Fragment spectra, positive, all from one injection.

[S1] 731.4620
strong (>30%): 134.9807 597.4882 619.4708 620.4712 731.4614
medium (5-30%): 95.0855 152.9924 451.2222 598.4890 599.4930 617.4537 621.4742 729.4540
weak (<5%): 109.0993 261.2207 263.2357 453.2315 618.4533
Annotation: C40H69NaO8P+; most likely C40H69O8P as [M+Na]+. No structure assigned. Likely class: Glycerophospholipids. Confidence 0.93. tR 10.0 min.
Assigned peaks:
  95.0855: C7H11+
  134.9807: CH5NaO4P+
  152.9924: CH7NaO5P+
  261.2207: C18H29O+
  263.2357: C18H31O+
  597.4882: C39H65O4+
Chance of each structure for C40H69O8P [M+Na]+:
  CCC=CCC=CCC=CCCCCCCCC(=O)OC(COC(=O)CCCCCCCC=CCC=CCCCCC)COP(=O)(O)OC 0.30
  CCC=CCC=CCC=CCCCCCCCCCC(=O)OC(COC(=O)CCCCCCCC=CCC=CCCC)COP(=O)(O)OC 0.07
  none of these 0.63

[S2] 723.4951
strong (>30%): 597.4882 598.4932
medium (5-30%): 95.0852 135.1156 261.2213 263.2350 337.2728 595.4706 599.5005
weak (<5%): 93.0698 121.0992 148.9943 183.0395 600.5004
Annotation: C41H72O8P+; most likely C41H71O8P as [M+H]+. No structure assigned. Confidence 0.99. tR 10.4 min.
Assigned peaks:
  93.0698: C7H9+
  95.0852: C7H11+
  135.1156: C10H15+
  261.2213: C18H29O+
  263.2350: C18H31O+
  337.2728: C21H37O3+
  595.4706: C39H63O4+
  597.4882: C39H65O4+
  599.5005: C39H67O4+
Chance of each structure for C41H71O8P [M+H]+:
  CCC=CCC=CCC=CCCCCCCCC(=O)OC(COC(=O)CCCCCCCC=CCC=CCCCCC)COP(=O)(O)OCC 0.47
  none of these 0.53

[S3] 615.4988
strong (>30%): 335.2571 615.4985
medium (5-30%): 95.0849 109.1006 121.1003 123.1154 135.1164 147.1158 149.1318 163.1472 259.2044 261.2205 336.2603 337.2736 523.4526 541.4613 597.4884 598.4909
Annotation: Tentative composition C39H67O5+. tR 10.4 min.
Assigned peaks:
  95.0849: C7H11+
  109.1006: C8H13+
  121.1003: C9H13+
  123.1154: C9H15+
  135.1164: C10H15+
  147.1158: C11H15+
  149.1318: C11H17+
  163.1472: C12H19+
  259.2044: C18H27O+
  261.2205: C18H29O+
  335.2571: C21H35O3+
  337.2736: C21H37O3+
  541.4613: C36H61O3+ (C3H6O2 lost)
  615.4985: C39H67O5+ precursor

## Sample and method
Source given for the study: food metagenome
Mass spectrometer: maXis
Sample metadata: food source: plant; extract: ethanol-water (19:1); material: Red garlic Nubia; method: C18 reverse phase UHPLC, maXis Impact HD, ESI positive, LC-MS/MS
Title: GFOP - Food - Italy - Italy plate1
